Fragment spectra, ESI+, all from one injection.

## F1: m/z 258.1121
{258.1122:100 (C15H16NO3+ (precursor)) | 240.1015:19 (C15H14NO2+ (loss of H2O)) | 98.0965:17 | 70.0656:15 (C4H8N+) | 213.0907:14 (C14H13O2+ (loss of CH3NO)) | 223.0750:7 (C15H11O2+ (loss of H2O + NH3)) | 84.0810:6 (C5H10N+) | 123.1167:5 | 241.0854:5 (C15H13O3+ (loss of NH3)) | 212.1063:3 (C14H14NO+ (loss of CH2O2)) | 222.0910:3 (C15H12NO+ (loss of 2 H2O)) | 175.0387:2 (C10H7O3+ (loss of C5H9N)) | 123.0914:2 | 195.0801:2 (C14H11O+ (loss of CH5NO2)) | 173.0591:1 (C11H9O2+ (loss of C4H7NO)) | 229.0848:1 (C14H13O3+ (loss of CH3N)) | 81.0700:1 (C6H9+) | 213.0543:1 (C13H9O3+ (loss of C2H7N))}
-> C15H16NO3+; most likely C15H15NO3 as [M+H]+. No structure assigned. RT = 7.8 min.
Ranked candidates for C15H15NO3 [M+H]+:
- 0.18 O=C1C(=O)c2ccccc2C(O)=C1C1CCCCN1 (in silico)
- 0.06 3-amino-2,2-dimethyl-3,4-dihydrobenzo[h]chromene-5,6-dione, CC1(C)OC2=C(CC1N)C(=O)C(=O)c1ccccc12
- 0.76 none of these

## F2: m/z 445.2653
{72.0812:100 (C4H10N+) | 171.1490:53 (C9H19N2O+) | 199.1439:40 (C10H19N2O2+) | 247.1286:37 (C10H19N2O5+) | 445.2651:21 (C20H37N4O7+ (precursor)) | 314.1707:11 (C14H24N3O5+) | 201.1231:8 (C9H17N2O3+) | 132.1018:8 (C6H14NO2+) | 215.1024:5 (C9H15N2O4+) | 55.0548:5 (C4H7+) | 86.0967:4 (C5H12N+) | 187.1075:4 (C8H15N2O3+) | 212.0913:4}
-> C20H37N4O7+; most likely C20H36N4O7 as [M+H]+. No structure assigned. RT = 7.6 min.
Ranked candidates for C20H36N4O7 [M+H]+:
- 0.16 CC(C)CC(NC(=O)C(CC(=O)O)NC(=O)C(NC(=O)C(N)C(C)C)C(C)C)C(=O)O (in silico)
- 0.05 CCC(C)C(NC(=O)C(CC(=O)O)NC(=O)C(NC(=O)C(N)C(C)C)C(C)C)C(=O)O (in silico)
- 0.79 none of these

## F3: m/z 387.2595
{72.0811:100 (C4H10N+) | 86.0966:32 (C5H12N+) | 256.1653:27 (C12H22N3O3+) | 157.0970:16 (C7H13N2O2+) | 387.2599:15 (C18H35N4O5+ (precursor)) | 231.1702:11 (C11H23N2O3+) | 129.1021:10 (C6H13N2O+) | 211.1437:8 (C11H19N2O2+) | 179.1680:5 | 179.1594:4 | 179.1450:4 | 179.1314:3 | 304.0417:3 | 132.1017:3 | 179.1768:3}
-> C18H35N4O5+; most likely C18H34N4O5 as [M+H]+. No structure assigned. Likely class: Polypeptides. RT = 7.7 min.
Ranked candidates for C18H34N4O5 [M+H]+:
- 0.08 CCC(C)C(NC(=O)C(NC(=O)C(NC(=O)CN)C(C)C)C(C)C)C(=O)O (in silico)
- 0.03 CC(C)CC(NC(=O)C(NC(=O)C(NC(=O)CN)C(C)C)C(C)C)C(=O)O (in silico)
- 0.89 none of these

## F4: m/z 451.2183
{86.0966:100 (C5H12N+) | 223.1072:49 (C11H15N2O3+) | 451.2178:43 (C21H31N4O7+ (precursor)) | 166.0860:43 (C9H12NO2+) | 229.1177:29 (C10H17N2O4+) | 120.0805:23 (C8H10N+) | 433.2070:22 (C21H29N4O6+ (loss of H2O)) | 201.1228:20 (C9H17N2O3+) | 177.1021:14 (C10H13N2O+) | 183.1126:12 (C9H15N2O2+) | 286.1391:12 (C12H20N3O5+) | 274.1184:7 (C14H16N3O3+) | 387.2026:5 (C20H27N4O4+ (loss of CH2O2 + H2O)) | 179.1674:5 | 226.1021:4 (C6H16N3O6+) | 338.1348:4 (C15H20N3O6+) | 173.0555:4 (C6H9N2O4+) | 145.0603:4}
-> C21H31N4O7+; most likely C21H30N4O7 as [M+H]+. No structure assigned. RT = 7.7 min.
Ranked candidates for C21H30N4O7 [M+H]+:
- 0.16 CCC(C)C(NC(=O)C(N)CC(=O)O)C(=O)NCC(=O)NC(Cc1ccccc1)C(=O)O (in silico)
- 0.84 none of these

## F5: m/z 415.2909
{86.0966:100 (C5H12N+) | 189.1230:36 (C8H17N2O3+) | 199.1801:34 (C11H23N2O+) | 227.1749:33 (C12H23N2O2+) | 415.2899:7 (C20H39N4O5+ (precursor)) | 340.2582:5 (C18H34N3O3+ (loss of C2H5NO2))}
-> C20H39N4O5+; most likely C20H38N4O5 as [M+H]+. No structure assigned. Likely class: Polypeptides. RT = 7.7 min

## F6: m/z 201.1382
{184.1119:100 (C13H14N+ (loss of NH3)) | 86.0966:36 (C5H12N+) | 156.0806:13 (C11H10N+ (loss of C2H7N)) | 201.1383:11 (C13H17N2+ (precursor)) | 67.0546:5 (C5H7+) | 130.0650:5 (C9H8N+ (loss of C4H9N)) | 156.1018:3 | 138.0911:3 | 173.1282:3}
-> C13H17N2+; most likely C13H16N2 as [M+H]+. No structure assigned. Likely class: Indoles and derivatives. RT = 7.7 min.
Ranked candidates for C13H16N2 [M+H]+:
- 0.06 3-piperidin-2-yl-1H-indole, c1ccc2c(C3CCCCN3)c[nH]c2c1
- 0.04 1-(1H-indol-3-yl)cyclopentan-1-amine, NC1(c2c[nH]c3ccccc23)CCCC1
- 0.90 none of these

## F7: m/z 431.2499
{86.0966:100 (C5H12N+) | 300.1549:17 (C13H22N3O5+) | 245.1855:11 (C12H25N2O3+) | 187.0709:5 (C7H11N2O4+) | 431.2506:4 (C19H35N4O7+ (precursor)) | 201.1231:3}
-> C19H35N4O7+; most likely C19H34N4O7 as [M+H]+. No structure assigned. RT = 7.8 min

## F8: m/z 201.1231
{86.0966:100 (C5H12N+) | 156.1018:50 (C8H14NO2+ (loss of CH3NO)) | 141.1020:26 (C7H13N2O+ (loss of C2H4O2)) | 88.0395:22 (C3H6NO2+) | 69.0703:19 (C5H9+) | 201.1229:12 (C9H17N2O3+ (precursor)) | 98.0237:10 (C4H4NO2+) | 96.0808:9 (C6H10N+) | 184.1119:5 | 142.0860:5 (C7H12NO2+ (loss of C2H5NO)) | 138.0912:4 (C8H12NO+ (loss of CH5NO2)) | 110.0963:3 | 184.0968:3 | 113.1071:3 | 183.1126:3 | 133.0606:3}
-> Best ion formula, uncertain: C9H17N2O3+. RT = 7.8 min

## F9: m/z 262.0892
{101.0597:100 (C5H9O2+) | 59.0497:31 (C3H7O+) | 262.0889:14 (C14H16NO2S+ (precursor))}
-> Composition C14H16NO2S+; not identified further. RT = 7.8 min

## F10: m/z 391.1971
{205.0969:100 (C11H13N2O2+) | 188.0704:72 (C11H10NO2+) | 72.0812:53 (C4H10N+) | 292.1287:43 (C14H18N3O4+ (loss of C5H9NO)) | 187.1075:22 (C8H15N2O3+) | 391.1969:20 (C19H27N4O5+ (precursor)) | 159.1125:19 (C7H15N2O2+) | 159.0915:13 (C10H11N2+) | 246.1235:5 (C13H16N3O2+) | 274.1181:4 (C14H16N3O3+) | 60.0449:4 (C2H6NO+) | 373.1868:4 | 146.0602:3}
-> C19H27N4O5+; most likely C19H26N4O5 as [M+H]+. No structure assigned. Likely class: Polypeptides. RT = 7.6 min.
Ranked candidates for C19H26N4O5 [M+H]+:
- 0.49 CC(C)C(N)C(=O)NC(CO)C(=O)NC(Cc1c[nH]c2ccccc12)C(=O)O
- 0.51 none of these

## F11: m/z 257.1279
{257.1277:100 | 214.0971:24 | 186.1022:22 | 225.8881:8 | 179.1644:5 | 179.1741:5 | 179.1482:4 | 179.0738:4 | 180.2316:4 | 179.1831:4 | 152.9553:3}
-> Not annotated. RT = 7.8 min

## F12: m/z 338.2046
{338.2043:100 (C15H29N3NaO4+ (precursor)) | 225.1205:34 (C9H18N2NaO3+) | 154.0838:12 (C6H13NNaO2+) | 304.0508:4 | 225.0388:4 | 179.1665:3 | 164.0677:3 (C7H11NNaO2+) | 179.1165:3 | 179.1746:3 | 179.1276:2 (C8H19O4+) | 207.1098:2 (C9H16N2NaO2+) | 225.0286:2 | 112.0366:2 (C3H7NNaO2+) | 53.9284:2 | 86.0966:2 (C5H12N+) | 94.0104:2 | 161.1147:2 | 131.0761:2}
-> C15H29N3NaO4+; most likely C15H29N3O4 as [M+Na]+. No structure assigned. RT = 7.7 min

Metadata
This injection: run type: pooled QC; method: positive ionization, MS/MS, C18 HPLC-HRMS
Title: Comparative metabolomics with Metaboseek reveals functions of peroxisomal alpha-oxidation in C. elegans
